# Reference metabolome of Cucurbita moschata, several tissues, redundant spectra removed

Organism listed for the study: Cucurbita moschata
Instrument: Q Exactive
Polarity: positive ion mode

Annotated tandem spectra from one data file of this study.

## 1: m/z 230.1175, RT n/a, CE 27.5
(79.0549,3)
(81.0705,2)
(91.0547,2)
(95.0498,2)
(96.0813,2)
(107.0495,100) C7H7O+ loss of C7H9NO
(124.0759,37) C7H10NO+ loss of C7H6O
(136.0757,14) C8H10NO+ loss of C6H6O
(230.1182,10) precursor
Interpretation: Composition C14H16NO2+; not identified further. Estimated probability 1.00.

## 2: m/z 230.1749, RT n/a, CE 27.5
(55.0551,10) C4H7+ loss of C8H17NO3
(56.0503,22) C3H6N+ loss of C9H18O3
(56.9657,2)
(67.0550,13) C5H7+ loss of C7H17NO3
(69.0343,5) C4H5O+ loss of C8H19NO2
(69.0707,5) C5H9+ loss of C7H15NO3
(70.0659,6) C4H8N+ loss of C8H16O3
(71.0498,3)
(79.0549,8) C6H7+ loss of C6H17NO3
(81.0343,2)
(81.0705,19) C6H9+ loss of C6H15NO3
(83.0861,5) C6H11+ loss of C6H13NO3
(84.0812,3)
(91.0548,6) C7H7+ loss of C5H17NO3
(93.0705,6) C7H9+ loss of C5H15NO3
(95.0859,4)
(97.0288,2)
(97.0652,3)
(97.1016,5) C7H13+ loss of C5H11NO3
(98.0606,2)
(105.0701,4) C8H9+ loss of C4H15NO3
(107.0495,4)
(107.0860,5) C8H11+ loss of C4H13NO3
(109.1014,4) C8H13+ loss of C4H11NO3
(121.1013,2)
(123.1171,5) C9H15+ loss of C3H9NO3
(125.0963,2)
(133.1012,5) C10H13+ loss of C2H11NO3
(149.1326,3)
(151.1118,2)
(168.1383,83) C10H18NO+ loss of C2H6O2
(186.1488,100) C10H20NO2+ loss of C2H4O
(194.1538,4) C12H20NO+ loss of 2 H2O
(212.1646,8) C12H22NO2+ loss of H2O
(213.1484,6) C12H21O3+ loss of NH3
(230.1747,4) precursor
Interpretation: C12H24NO3+; most likely C12H23NO3 as [M+H]+. No structure assigned. Estimated probability 0.80.

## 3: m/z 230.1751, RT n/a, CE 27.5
(55.0187,12) C3H3O+ loss of C9H21NO2
(55.0551,75) C4H7+ loss of C8H17NO3
(56.0503,35) C3H6N+ loss of C9H18O3
(67.0550,62) C5H7+ loss of C7H17NO3
(69.0343,41) C4H5O+ loss of C8H19NO2
(69.0707,20) C5H9+ loss of C7H15NO3
(70.0658,12) C4H8N+ loss of C8H16O3
(79.0549,49) C6H7+ loss of C6H17NO3
(81.0705,82) C6H9+ loss of C6H15NO3
(83.0862,24) C6H11+ loss of C6H13NO3
(85.0289,9) C4H5O2+ loss of C8H19NO
(86.0605,12) C4H8NO+ loss of C8H16O2
(91.0548,17) C7H7+ loss of C5H17NO3
(93.0704,49) C7H9+ loss of C5H15NO3
(95.0859,24) C7H11+ loss of C5H13NO3
(97.0287,11) C5H5O2+ loss of C7H19NO
(97.1017,45) C7H13+ loss of C5H11NO3
(98.0606,24) C5H8NO+ loss of C7H16O2
(105.0701,10) C8H9+ loss of C4H15NO3
(107.0496,13) C7H7O+ loss of C5H17NO2
(107.0859,47) C8H11+ loss of C4H13NO3
(109.1015,19) C8H13+ loss of C4H11NO3
(117.0706,14) C9H9+ loss of C3H15NO3
(121.1013,11) C9H13+ loss of C3H11NO3
(125.0963,33) C8H13O+ loss of C4H11NO2
(135.0801,9) C9H11O+ loss of C3H13NO2
(135.1165,17) C10H15+ loss of C2H9NO3
(149.1327,38) C11H17+ loss of CH7NO3
(159.1166,16) C12H15+ loss of H9NO3
(176.1432,19) C12H18N+ loss of 3 H2O
(177.1270,12) C12H17O+ loss of 2 H2O + NH3
(186.1492,16) C10H20NO2+ loss of C2H4O
(194.1541,49) C12H20NO+ loss of 2 H2O
(195.1377,11) C12H19O2+ loss of H2O + NH3
(212.1647,100) C12H22NO2+ loss of H2O
(213.1482,17) C12H21O3+ loss of NH3
Interpretation: C12H24NO3+; most likely C12H23NO3 as [M+H]+. No structure assigned. Estimated probability 0.94.

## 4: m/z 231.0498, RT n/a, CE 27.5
(53.0394,13) C4H5+ loss of C5H6O7
(55.0187,3)
(55.0551,4)
(57.0344,4)
(67.0551,2)
(68.9980,3)
(69.0343,100) C4H5O+ loss of C5H6O6
(69.0706,3)
(71.0499,11) C4H7O+ loss of C5H4O6
(72.0815,7)
(81.0341,50) C5H5O+ loss of C4H6O6
(83.0863,3)
(85.0290,39) C4H5O2+ loss of C5H6O5
(87.0083,16) C3H3O3+ loss of C6H8O4
(97.0289,21) C5H5O2+ loss of C4H6O5
(99.0445,23) C5H7O2+ loss of C4H4O5
(105.0188,4)
(109.0288,19) C6H5O2+ loss of C3H6O5
(127.0391,24) C6H7O3+ loss of C3H4O4
(145.0499,2)
(213.0387,3)
(231.0487,6) precursor
Interpretation: Composition C9H11O7+; not identified further. Estimated probability 0.99.
Chance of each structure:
O=C(O)CC(=O)OCC1OC(O)C(O)C(O)C1O as [M+H-2H2O]+, p=44%
O=C1CC(=O)OC2C(O)C(O)OC(CO1)C2O as [M+H-H2O]+, p=5%
not listed, p=51%

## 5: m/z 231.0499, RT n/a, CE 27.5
(53.0394,15) C4H5+ loss of C5H6O7
(55.0550,8) C4H7+ loss of C5H4O7
(56.9656,10)
(57.0343,5) C3H5O+ loss of C6H6O6
(61.0291,2)
(68.9979,3)
(69.0342,100) C4H5O+ loss of C5H6O6
(69.0706,32) C5H9+ loss of C4H2O7
(71.0499,17) C4H7O+ loss of C5H4O6
(81.0341,43) C5H5O+ loss of C4H6O6
(85.0290,44) C4H5O2+ loss of C5H6O5
(87.0082,19) C3H3O3+ loss of C6H8O4
(91.0548,4) C7H7+ loss of C2H4O7
(97.0288,15) C5H5O2+ loss of C4H6O5
(98.9758,18)
(99.0444,34) C5H7O2+ loss of C4H4O5
(105.0185,3)
(105.0705,3)
(107.0495,3)
(109.0287,17) C6H5O2+ loss of C3H6O5
(110.9756,5)
(116.9861,18)
(127.0391,24) C6H7O3+ loss of C3H4O4
(128.9859,13)
(134.9966,15)
(145.0499,2)
(146.9964,15)
(153.0071,2)
(158.9970,2)
(161.0121,6)
(170.9965,6)
(177.0067,4)
(189.0067,7)
(189.0548,7)
(213.0392,6) C9H9O6+ loss of H2O
(231.0470,5)
Interpretation: Composition C9H11O7+; not identified further. Estimated probability 0.99.
Chance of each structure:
O=C(O)CC(=O)OCC1OC(O)C(O)C(O)C1O as [M+H-2H2O]+, p=44%
O=C1CC(=O)OC2C(O)C(O)OC(CO1)C2O as [M+H-H2O]+, p=5%
not listed, p=51%

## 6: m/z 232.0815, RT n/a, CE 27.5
(55.0187,18) C3H3O+ loss of C6H11NO5
(56.0502,22) C3H6N+ loss of C6H8O6
(67.0550,35) C5H7+ loss of C4H7NO6
(68.0502,20) C4H6N+ loss of C5H8O6
(70.0660,74) C4H8N+ loss of C5H6O6
(71.0499,36) C4H7O+ loss of C5H7NO5
(72.0815,18) C4H10N+ loss of C5H4O6
(74.0244,100) C2H4NO2+ loss of C7H10O4
(74.0608,33) C3H8NO+ loss of C6H6O5
(79.0547,28) C6H7+ loss of C3H7NO6
(80.0501,43) C5H6N+ loss of C4H8O6
(82.0658,18) C5H8N+ loss of C4H6O6
(84.0451,20) C4H6NO+ loss of C5H8O5
(84.0816,60) C5H10N+ loss of C4H4O6
(94.0658,47) C6H8N+ loss of C3H6O6
(95.0495,76) C6H7O+ loss of C3H7NO5
(96.0447,19) C5H6NO+ loss of C4H8O5
(106.0653,45) C7H8N+ loss of C2H6O6
(107.0495,41) C7H7O+ loss of C2H7NO5
(108.0448,20) C6H6NO+ loss of C3H8O5
(110.0602,34) C6H8NO+ loss of C3H6O5
(112.0763,18) C6H10NO+ loss of C3H4O5
(122.0604,89) C7H8NO+ loss of C2H6O5
(123.0443,69) C7H7O2+ loss of C2H7NO4
(127.0955,21)
(133.0284,25) C8H5O2+ loss of CH9NO4
(134.0602,36) C8H8NO+ loss of CH6O5
(150.0548,53) C8H8NO2+ loss of CH6O4
(151.0391,18) C8H7O3+ loss of CH7NO3
(152.0706,33) C8H10NO2+ loss of CH4O4
(155.0576,31) C7H9NO3+•
(168.0658,91) C8H10NO3+ loss of CH2O2 + H2O
(196.0604,31) C9H10NO4+ loss of 2 H2O
(214.0707,63) C9H12NO5+ loss of H2O
(214.1074,30)
(232.0811,54) precursor
Interpretation: C9H14NO6+; most likely C9H13NO6 as [M+H]+. No structure assigned. Estimated probability 0.91.

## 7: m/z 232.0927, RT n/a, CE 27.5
(70.0407,100)
(85.0289,4) C4H5O2+ loss of C4H9N3O3
(97.0291,2)
(98.9759,2)
(116.9865,2)
(162.9705,6)
Interpretation: C8H14N3O5+; most likely C8H13N3O5 as [M+H]+. No structure assigned. Estimated probability 0.99.
Chance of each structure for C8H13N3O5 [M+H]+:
2-(hydroxymethyl)-6-(triazol-1-yl)oxane-3,4,5-triol, OCC1OC(n2ccnn2)C(O)C(O)C1O, p=13%
OCC1OC(n2cncn2)C(O)C(O)C1O (in silico), p=11%
not listed, p=76%

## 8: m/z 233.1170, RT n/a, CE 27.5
(67.0550,6) C5H7+ loss of C9H10O3
(69.0342,4) C4H5O+ loss of C10H12O2
(79.0549,12) C6H7+ loss of C8H10O3
(81.0704,6) C6H9+ loss of C8H8O3
(91.0547,14) C7H7+ loss of C7H10O3
(93.0703,10) C7H9+ loss of C7H8O3
(95.0496,7) C6H7O+ loss of C8H10O2
(105.0701,24) C8H9+ loss of C6H8O3
(107.0495,12) C7H7O+ loss of C7H10O2
(109.0650,4)
(117.0701,14) C9H9+ loss of C5H8O3
(119.0493,7) C8H7O+ loss of C6H10O2
(119.0857,8) C9H11+ loss of C5H6O3
(121.0648,11) C8H9O+ loss of C6H8O2
(129.0701,4) C10H9+ loss of C4H8O3
(130.0776,7)
(131.0856,11) C10H11+ loss of C4H6O3
(137.0593,4) C8H9O2+ loss of C6H8O
(143.0852,6) C11H11+ loss of C3H6O3
(145.0647,7) C10H9O+ loss of C4H8O2
(145.1010,45) C11H13+ loss of C3H4O3
(147.1168,6) C11H15+ loss of C3H2O3
(158.0725,4)
(159.0802,5) C11H11O+ loss of C3H6O2
(159.1167,14) C12H15+ loss of C2H2O3
(163.1116,22) C11H15O+ loss of C3H2O2
(169.1008,5) C13H13+ loss of CH2O2 + H2O
(173.0960,100) C12H13O+ loss of C2H4O2
(176.0702,5)
(187.1116,26) C13H15O+ loss of CH2O2
(191.0338,24)
(191.1068,5) C12H15O2+ loss of C2H2O
(197.0962,6) C14H13O+ loss of 2 H2O
(205.1219,4) C13H17O2+ loss of CO
(215.1065,21) C14H15O2+ loss of H2O
(233.1169,23) precursor
Interpretation: Composition C14H17O3+; not identified further. Estimated probability 1.00.

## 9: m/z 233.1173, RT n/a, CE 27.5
(55.0187,9) C3H3O+ loss of C11H14O2
(67.0549,9) C5H7+ loss of C9H10O3
(79.0549,21) C6H7+ loss of C8H10O3
(81.0705,9) C6H9+ loss of C8H8O3
(91.0548,22) C7H7+ loss of C7H10O3
(93.0704,22) C7H9+ loss of C7H8O3
(95.0497,14) C6H7O+ loss of C8H10O2
(95.0861,6) C7H11+ loss of C7H6O3
(105.0703,36) C8H9+ loss of C6H8O3
(107.0495,17) C7H7O+ loss of C7H10O2
(107.0859,8) C8H11+ loss of C6H6O3
(117.0701,14) C9H9+ loss of C5H8O3
(119.0858,14) C9H11+ loss of C5H6O3
(121.0650,38) C8H9O+ loss of C6H8O2
(129.0702,11) C10H9+ loss of C4H8O3
(130.0779,8)
(131.0857,21) C10H11+ loss of C4H6O3
(133.0650,9) C9H9O+ loss of C5H8O2
(133.1012,8) C10H13+ loss of C4H4O3
(141.0696,7) C11H9+ loss of C3H8O3
(143.0857,8) C11H11+ loss of C3H6O3
(145.0649,15) C10H9O+ loss of C4H8O2
(145.1012,41) C11H13+ loss of C3H4O3
(154.0776,9)
(155.0855,12) C12H11+ loss of C2H6O3
(158.0728,20) C11H10O+•
(159.0804,22) C11H11O+ loss of C3H6O2
(159.1168,22) C12H15+ loss of C2H2O3
(160.0885,7)
(169.1009,13) C13H13+ loss of CH2O2 + H2O
(172.0882,10) C12H12O+•
(173.0962,100) C12H13O+ loss of C2H4O2
(187.1118,54) C13H15O+ loss of CH2O2
(197.0962,15) C14H13O+ loss of 2 H2O
(215.1067,40) C14H15O2+ loss of H2O
(233.1172,71) precursor
Interpretation: C14H17O3+; most likely C14H16O3 as [M+H]+. No structure assigned. Estimated probability 0.78.

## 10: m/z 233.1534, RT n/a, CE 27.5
(55.0551,8) C4H7+ loss of C11H14O2
(67.0550,12) C5H7+ loss of C10H14O2
(69.0707,19) C5H9+ loss of C10H12O2
(79.0549,17) C6H7+ loss of C9H14O2
(81.0706,13) C6H9+ loss of C9H12O2
(91.0547,30) C7H7+ loss of C8H14O2
(93.0704,16) C7H9+ loss of C8H12O2
(95.0497,22) C6H7O+ loss of C9H14O
(95.0861,12) C7H11+ loss of C8H10O2
(105.0703,30) C8H9+ loss of C7H12O2
(107.0499,7) C7H7O+ loss of C8H14O
(107.0859,16) C8H11+ loss of C7H10O2
(109.0651,66) C7H9O+ loss of C8H12O
(117.0701,10) C9H9+ loss of C6H12O2
(119.0858,22) C9H11+ loss of C6H10O2
(121.0650,91) C8H9O+ loss of C7H12O
(121.1016,6) C9H13+ loss of C6H8O2
(131.0856,16) C10H11+ loss of C5H10O2
(133.1011,9) C10H13+ loss of C5H8O2
(135.0806,100) C9H11O+ loss of C6H10O
(145.1012,10) C11H13+ loss of C4H8O2
(147.0802,8) C10H11O+ loss of C5H10O
(149.0959,12) C10H13O+ loss of C5H8O
(159.1170,8) C12H15+ loss of C3H6O2
(161.0965,7) C11H13O+ loss of C4H8O
(163.0755,9) C10H11O2+ loss of C5H10
(164.0833,52) C10H12O2+•
(173.1331,8) C13H17+ loss of C2H4O2
(175.1121,8) C12H15O+ loss of C3H6O
(177.0910,22) C11H13O2+ loss of C4H8
(177.1274,10) C12H17O+ loss of C3H4O
(190.0780,7)
(215.0860,10)
(215.1428,8) C15H19O+ loss of H2O
(218.0731,8)
(233.1536,79) precursor
Interpretation: Composition C15H21O2+; not identified further. Estimated probability 1.00.

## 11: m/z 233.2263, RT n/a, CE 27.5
(53.0394,2)
(55.0551,15) C4H7+ loss of C13H22
(57.0707,3)
(65.0394,3)
(67.0551,100) C5H7+ loss of C12H22
(69.0707,14) C5H9+ loss of C12H20
(79.0549,34) C6H7+ loss of C11H22
(81.0706,90) C6H9+ loss of C11H20
(83.0861,8) C6H11+ loss of C11H18
(91.0549,8) C7H7+ loss of C10H22
(93.0704,44) C7H9+ loss of C10H20
(95.0498,3)
(95.0861,76) C7H11+ loss of C10H18
(97.1016,2)
(105.0705,2)
(107.0859,19) C8H11+ loss of C9H18
(109.1015,29) C8H13+ loss of C9H16
(119.0857,2)
(121.1014,52) C9H13+ loss of C8H16
(123.1171,11) C9H15+ loss of C8H14
(131.0860,2)
(135.1170,35) C10H15+ loss of C7H14
(137.1326,8) C10H17+ loss of C7H12
(149.1327,13) C11H17+ loss of C6H12
(151.1482,7) C11H19+ loss of C6H10
(163.1482,5) C12H19+ loss of C5H10
(233.2267,57) precursor
Interpretation: Composition C17H29+; not identified further. Estimated probability 1.00.
Chance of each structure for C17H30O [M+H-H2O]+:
heptadeca-7,9,12-trien-6-ol, CCCCC=CCC=CC=CC(O)CCCCC, p=11%
C=CCCCCCC(O)C=CC=CCCCCC (in silico), p=4%
not listed, p=85%

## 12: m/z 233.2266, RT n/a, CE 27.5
(55.0551,15) C4H7+ loss of C13H22
(57.0709,3)
(65.0395,2)
(67.0551,100) C5H7+ loss of C12H22
(69.0707,15) C5H9+ loss of C12H20
(79.0549,26) C6H7+ loss of C11H22
(81.0706,97) C6H9+ loss of C11H20
(83.0862,8) C6H11+ loss of C11H18
(91.0548,6) C7H7+ loss of C10H22
(93.0704,29) C7H9+ loss of C10H20
(95.0498,2)
(95.0861,84) C7H11+ loss of C10H18
(97.1017,5) C7H13+ loss of C10H16
(105.0704,3)
(107.0859,15) C8H11+ loss of C9H18
(109.1016,39) C8H13+ loss of C9H16
(121.1014,25) C9H13+ loss of C8H16
(123.1170,15) C9H15+ loss of C8H14
(135.1169,23) C10H15+ loss of C7H14
(137.1327,9) C10H17+ loss of C7H12
(149.1326,9) C11H17+ loss of C6H12
(151.1482,5) C11H19+ loss of C6H10
(163.1481,5) C12H19+ loss of C5H10
(177.1639,2)
(233.2263,52) precursor
Interpretation: Composition C17H29+; not identified further. Estimated probability 1.00.
Chance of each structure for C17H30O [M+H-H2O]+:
heptadeca-7,9,12-trien-6-ol, CCCCC=CCC=CC=CC(O)CCCCC, p=11%
C=CCCCCCC(O)C=CC=CCCCCC (in silico), p=4%
not listed, p=85%

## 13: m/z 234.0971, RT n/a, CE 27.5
(56.0503,11) C3H6N+ loss of C6H10O6
(70.0659,31) C4H8N+ loss of C5H8O6
(72.0815,12) C4H10N+ loss of C5H6O6
(74.0244,100) C2H4NO2+ loss of C7H12O4
(74.0609,31) C3H8NO+ loss of C6H8O5
(75.0641,11)
(79.0549,47) C6H7+ loss of C3H9NO6
(80.0501,10) C5H6N+ loss of C4H10O6
(83.0498,11) C5H7O+ loss of C4H9NO5
(84.0449,10) C4H6NO+ loss of C5H10O5
(84.0814,58) C5H10N+ loss of C4H6O6
(85.0846,10)
(86.0974,13) C5H12N+ loss of C4H4O6
(88.0763,19) C4H10NO+ loss of C5H6O5
(91.0549,15) C7H7+ loss of C2H9NO6
(94.0656,11) C6H8N+ loss of C3H8O6
(95.0498,10) C6H7O+ loss of C3H9NO5
(97.0653,16) C6H9O+ loss of C3H7NO5
(106.0656,58) C7H8N+ loss of C2H8O6
(107.0495,87) C7H7O+ loss of C2H9NO5
(108.0520,16)
(118.0656,21) C8H8N+ loss of CH8O6
(120.0810,10) C8H10N+ loss of CH6O6
(124.0758,9) C7H10NO+ loss of C2H6O5
(125.0599,20) C7H9O2+ loss of C2H7NO4
(130.0865,10) C6H12NO2+ loss of C3H4O4
(134.0602,58) C8H8NO+ loss of CH8O5
(135.0438,16) C8H7O2+ loss of CH9NO4
(136.0760,14) C8H10NO+ loss of CH6O5
(152.0706,53) C8H10NO2+ loss of CH6O4
(162.0550,9) C9H8NO2+ loss of H8O4
(170.0815,13) C8H12NO3+ loss of CH2O2 + H2O
(180.0658,39) C9H10NO3+ loss of 3 H2O
(198.0763,31) C9H12NO4+ loss of 2 H2O
(216.0864,25) C9H14NO5+ loss of H2O
(234.0974,33) precursor
Interpretation: C9H16NO6+; most likely C9H15NO6 as [M+H]+. No structure assigned. Class: Carboxylic acids and derivatives. Estimated probability 0.99.

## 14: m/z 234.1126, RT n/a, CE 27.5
(55.0550,4) C4H7+ loss of C9H9NO3
(56.0503,4) C3H6N+ loss of C10H10O3
(57.0708,10) C4H9+ loss of C9H7NO3
(69.0344,7) C4H5O+ loss of C9H11NO2
(70.0295,5) C3H4NO+ loss of C10H12O2
(70.0659,12) C4H8N+ loss of C9H8O3
(72.0451,9) C3H6NO+ loss of C10H10O2
(72.0815,8) C4H10N+ loss of C9H6O3
(79.0550,6) C6H7+ loss of C7H9NO3
(81.0706,15) C6H9+ loss of C7H7NO3
(84.0450,5) C4H6NO+ loss of C9H10O2
(84.0816,13) C5H10N+ loss of C8H6O3
(86.0607,38) C4H8NO+ loss of C9H8O2
(86.0971,10) C5H12N+ loss of C8H4O3
(87.0446,20) C4H7O2+ loss of C9H9NO
(90.0556,51) C3H8NO2+ loss of C10H8O
(91.0548,5) C7H7+ loss of C6H9NO3
(94.0658,7) C6H8N+ loss of C7H8O3
(98.0242,5) C4H4NO2+ loss of C9H12O
(99.0810,4) C6H11O+ loss of C7H5NO2
(103.0544,7) C8H7+ loss of C5H9NO3
(104.1076,4)
(107.0499,8) C7H7O+ loss of C6H9NO2
(109.0651,12) C7H9O+ loss of C6H7NO2
(116.0346,10) C4H6NO3+ loss of C9H10
(120.0812,5) C8H10N+ loss of C5H6O3
(131.0493,100) C9H7O+ loss of C4H9NO2
(133.0649,5) C9H9O+ loss of C4H7NO2
(136.0616,10)
(138.0915,9) C8H12NO+ loss of C5H4O2
(148.0757,20) C9H10NO+ loss of C4H6O2
(179.1074,5) C11H15O2+ loss of C2HNO
(190.1094,6)
(198.1125,14)
(216.1237,12)
(234.1128,93) precursor
Interpretation: C13H16NO3+; most likely C13H15NO3 as [M+H]+. No structure assigned. Estimated probability 0.71.

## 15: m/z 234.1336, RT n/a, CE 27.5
(56.0504,4) C3H6N+ loss of C7H14O5
(57.0708,5) C4H9+ loss of C6H11NO5
(60.0452,4) C2H6NO+ loss of C8H14O4
(68.0503,5) C4H6N+ loss of C6H14O5
(69.0706,4) C5H9+ loss of C5H11NO5
(70.0659,23) C4H8N+ loss of C6H12O5
(72.0452,10) C3H6NO+ loss of C7H14O4
(72.0816,12) C4H10N+ loss of C6H10O5
(73.0292,5) C3H5O2+ loss of C7H15NO3
(84.0451,6) C4H6NO+ loss of C6H14O4
(84.0814,35) C5H10N+ loss of C5H10O5
(85.0291,8) C4H5O2+ loss of C6H15NO3
(86.0606,5) C4H8NO+ loss of C6H12O4
(86.0971,44) C5H12N+ loss of C5H8O5
(88.0400,9) C3H6NO2+ loss of C7H14O3
(88.0763,13) C4H10NO+ loss of C6H10O4
(96.0449,9) C5H6NO+ loss of C5H14O4
(98.0970,5) C6H12N+ loss of C4H8O5
(103.0395,9) C4H7O3+ loss of C6H13NO2
(107.0497,9) C7H7O+ loss of C3H13NO4
(110.0719,6)
(114.0552,4) C5H8NO2+ loss of C5H12O3
(118.0502,5) C4H8NO3+ loss of C6H12O2
(128.1072,36) C7H14NO+ loss of C3H6O4
(129.1026,5)
(130.0863,8) C6H12NO2+ loss of C4H8O3
(132.1020,22) C6H14NO2+ loss of C4H6O3
(142.0499,5)
(152.1070,6) C9H14NO+ loss of CH6O4
(158.1176,6) C8H16NO2+ loss of C2H4O3
(170.1175,7) C9H16NO2+ loss of CH2O2 + H2O
(174.1126,14) C8H16NO3+ loss of C2H4O2
(188.1283,100) C9H18NO3+ loss of CH2O2
(198.1132,6) C10H16NO3+ loss of 2 H2O
(217.1550,8)
(234.1330,17) precursor
Interpretation: C10H20NO5+; most likely C10H19NO5 as [M+H]+. No structure assigned. Estimated probability 0.91.
Chance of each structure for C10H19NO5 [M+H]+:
CC(C)CC(NCC(O)CC(=O)O)C(=O)O (in silico), p=16%
CC(C)CC(NCCC(O)C(=O)O)C(=O)O, p=11%
not listed, p=73%

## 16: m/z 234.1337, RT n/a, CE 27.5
(55.0551,10) C4H7+ loss of C6H13NO5
(56.0503,5) C3H6N+ loss of C7H14O5
(56.9655,4)
(57.0344,7) C3H5O+ loss of C7H15NO4
(57.0707,5) C4H9+ loss of C6H11NO5
(59.0498,4) C3H7O+ loss of C7H13NO4
(70.0296,8) C3H4NO+ loss of C7H16O4
(70.0659,11) C4H8N+ loss of C6H12O5
(71.0861,6) C5H11+ loss of C5H9NO5
(72.0452,12) C3H6NO+ loss of C7H14O4
(72.0815,20) C4H10N+ loss of C6H10O5
(79.0552,7) C6H7+ loss of C4H13NO5
(81.0706,26) C6H9+ loss of C4H11NO5
(83.0862,6) C6H11+ loss of C4H9NO5
(84.0449,5) C4H6NO+ loss of C6H14O4
(84.0815,20) C5H10N+ loss of C5H10O5
(86.0606,12) C4H8NO+ loss of C6H12O4
(86.0971,10) C5H12N+ loss of C5H8O5
(87.0448,7) C4H7O2+ loss of C6H13NO3
(90.0555,100) C3H8NO2+ loss of C7H12O3
(98.0241,11) C4H4NO2+ loss of C6H16O3
(99.0809,11) C6H11O+ loss of C4H9NO4
(109.0652,26) C7H9O+ loss of C3H11NO4
(110.0968,4)
(112.1124,8) C7H14N+ loss of C3H6O5
(116.0345,15) C4H6NO3+ loss of C6H14O2
(131.0492,40) C9H7O+ loss of CH13NO4
(136.0616,4)
(138.0914,19) C8H12NO+ loss of C2H8O4
(148.0754,6) C9H10NO+ loss of CH10O4
(156.1021,5) C8H14NO2+ loss of C2H6O3
(184.0734,6)
(198.0550,4)
(198.1128,27) C10H16NO3+ loss of 2 H2O
(216.1228,20) C10H18NO4+ loss of H2O
(234.1339,17) precursor
Interpretation: C10H20NO5+; most likely C10H19NO5 as [M+H]+. No structure assigned. Estimated probability 0.91.
Chance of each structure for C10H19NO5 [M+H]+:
CC(O)C(C)(C)C(O)C(=O)NCCC(=O)O, p=20%
CCC(C)(CO)C(O)C(=O)NCCC(=O)O (in silico), p=10%
CC(C)(CCO)C(O)C(=O)NCCC(=O)O, p=3%
not listed, p=67%

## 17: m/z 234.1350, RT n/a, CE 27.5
(81.0705,4)
(119.0355,2)
(136.0618,100) C5H6N5+ loss of C6H10O
(137.0458,3)
(234.1348,60) precursor
Interpretation: C11H16N5O+; most likely C11H15N5O as [M+H]+. No structure assigned. Estimated probability 0.98.
Chance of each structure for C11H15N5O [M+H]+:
9-(5-ethyloxolan-2-yl)purin-6-amine, CCC1CCC(n2cnc3c(N)ncnc32)O1, p=4%
9-[(2R,4S,5R)-4,5-dimethyloxolan-2-yl]purin-6-amine, CC1CC(n2cnc3c(N)ncnc32)OC1C, p=4%
9-[(5R)-3,5-dimethyloxolan-2-yl]purin-6-amine, CC1CC(C)C(n2cnc3c(N)ncnc32)O1, p=3%
not listed, p=89%

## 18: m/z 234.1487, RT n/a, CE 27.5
(55.0551,7) C4H7+ loss of C10H13NO2
(56.9656,7)
(57.0343,8) C3H5O+ loss of C11H15NO
(69.0706,6) C5H9+ loss of C9H11NO2
(70.0658,5) C4H8N+ loss of C10H12O2
(72.0452,8) C3H6NO+ loss of C11H14O
(79.0548,6) C6H7+ loss of C8H13NO2
(81.0705,21) C6H9+ loss of C8H11NO2
(84.0814,10) C5H10N+ loss of C9H10O2
(86.0606,17) C4H8NO+ loss of C10H12O
(87.0446,10) C4H7O2+ loss of C10H13N
(90.0555,62) C3H8NO2+ loss of C11H12
(91.0547,11) C7H7+ loss of C7H13NO2
(93.0704,11) C7H9+ loss of C7H11NO2
(97.0652,10) C6H9O+ loss of C8H11NO
(98.0239,6) C4H4NO2+ loss of C10H16
(99.0808,14) C6H11O+ loss of C8H9NO
(103.0546,8) C8H7+ loss of C6H13NO2
(107.0494,10) C7H7O+ loss of C7H13NO
(109.0651,15) C7H9O+ loss of C7H11NO
(114.0916,16) C6H12NO+ loss of C8H8O
(116.0344,7)
(119.0494,6) C8H7O+ loss of C6H13NO
(121.0650,100) C8H9O+ loss of C6H11NO
(131.0492,20) C9H7O+ loss of C5H13NO
(136.0618,11)
(136.0756,9) C8H10NO+ loss of C6H10O
(138.0913,15) C8H12NO+ loss of C6H8O
(190.1083,12)
(198.1124,17)
(206.1178,5) C12H16NO2+ loss of C2H4
(207.0657,4)
(210.9697,6)
(216.1229,13)
(228.9790,8)
(234.1520,35) precursor
Interpretation: Composition C14H20NO2+; not identified further. Estimated probability 0.98.
